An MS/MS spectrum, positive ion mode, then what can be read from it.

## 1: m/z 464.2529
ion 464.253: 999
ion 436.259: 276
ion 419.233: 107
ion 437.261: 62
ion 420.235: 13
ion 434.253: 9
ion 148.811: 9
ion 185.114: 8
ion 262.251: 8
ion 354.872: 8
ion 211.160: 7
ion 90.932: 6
C27H34N3O4+; most likely C27H33N3O4 as [M+H]+. No structure assigned. Confidence 0.93. Eluted at 7.6 min.
Peak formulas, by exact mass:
  464.253 C27H34N3O4+ precursor
  436.259 C26H34N3O3+ (CO lost)
  419.233 C26H31N2O3+ (CH3NO lost)
Possible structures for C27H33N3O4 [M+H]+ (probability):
  Marcfortine B, CC1(C)C=COc2c(ccc3c2NC(=O)C32CC34CN5CCCCC5(CC3C2(C)C)C(=O)N4)O1 (0.12)
  Paraherquamide b, CN1C(=O)C23CCCN2CC12CC1(C(=O)Nc4c1ccc1c4OC=CC(C)(C)O1)C(C)(C)C2C3 (0.06)
  CC1(C)C=COc2c(ccc3c2NC(=O)C32C(C)(C)CC3CC45CCCCN4CC32NC5=O)O1 (0.03)
  other (0.79)

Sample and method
Organisms in the study include: Bacteria, Fungi
MS platform: Q Exactive Plus
Material: building material coupon swab
Setting: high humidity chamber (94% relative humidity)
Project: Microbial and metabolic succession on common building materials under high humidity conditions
